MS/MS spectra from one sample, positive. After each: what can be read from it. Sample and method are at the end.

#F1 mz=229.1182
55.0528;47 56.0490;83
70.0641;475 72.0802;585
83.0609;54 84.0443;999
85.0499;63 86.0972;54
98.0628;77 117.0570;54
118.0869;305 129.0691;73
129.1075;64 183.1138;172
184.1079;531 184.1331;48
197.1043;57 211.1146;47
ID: Composition C10H17N2O4+; not identified further. Likely class: Carboxylic acids and derivatives. May be an in-source fragment. Estimated probability 1.00. Retention time: 1.9 min.
Annotated peaks: 183.1138: C9H15N2O2+ loss of CH2O2 | 118.0869: C5H12NO2+ | 86.0972: C5H12N+ | 84.0443: C4H6NO+ | 83.0609: C4H7N2+ | 72.0802: C4H10N+ | 56.0490: C3H6N+

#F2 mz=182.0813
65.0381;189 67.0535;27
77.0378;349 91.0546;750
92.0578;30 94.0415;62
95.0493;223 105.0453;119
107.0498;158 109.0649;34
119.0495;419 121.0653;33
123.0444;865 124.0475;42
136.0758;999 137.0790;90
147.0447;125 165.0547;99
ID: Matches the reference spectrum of Tyrosine. Formula C9H11NO3, ion [M+H]+, structure NC(Cc1ccc(O)cc1)C(=O)O. Retention time: 1.9 min.
Annotated peaks: 165.0547: C9H9O3+ loss of NH3 | 147.0447: C9H7O2+ loss of H2O + NH3 | 136.0758: C8H10NO+ tyrosine immonium | 123.0444: C7H7O2+ loss of C2H5NO | 121.0653: C8H9O+ loss of CH3NO2 | 119.0495: C8H7O+ loss of CH5NO2 | 109.0649: C7H9O+ (piece *Cc1ccc(O)cc1) | 107.0498: C7H7O+ hydroxybenzyl | 95.0493: C6H7O+ (piece *c1ccc(O)cc1) | 91.0546: C7H7+ benzyl/tropylium | 77.0378: C6H5+ phenyl | 67.0535: C5H7+ | 65.0381: C5H5+

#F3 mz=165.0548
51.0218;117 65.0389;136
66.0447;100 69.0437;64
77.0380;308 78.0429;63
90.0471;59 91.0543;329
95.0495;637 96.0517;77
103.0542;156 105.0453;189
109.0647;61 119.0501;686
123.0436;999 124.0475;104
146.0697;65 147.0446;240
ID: Composition C9H9O3+; not identified further. Estimated probability 1.00. Retention time: 1.9 min.
Annotated peaks: 147.0446: C9H7O2+ loss of H2O | 123.0436: C7H7O2+ loss of C2H2O | 119.0501: C8H7O+ loss of CH2O2 | 109.0647: C7H9O+ loss of C2O2 | 103.0542: C8H7+ loss of CH2O3 | 95.0495: C6H7O+ loss of C3H2O2 | 91.0543: C7H7+ loss of C2H2O3 | 77.0380: C6H5+ loss of C3H4O3 | 65.0389: C5H5+

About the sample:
Source: Pseudomonas aeruginosa
Instrument: timsTOF Pro
Time: grown to OD600 about 2
Strain: isolate F2166
Method: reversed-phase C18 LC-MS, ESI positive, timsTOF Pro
Medium: LB medium
Material: bacterial cell pellet
Extract: methanol
Study: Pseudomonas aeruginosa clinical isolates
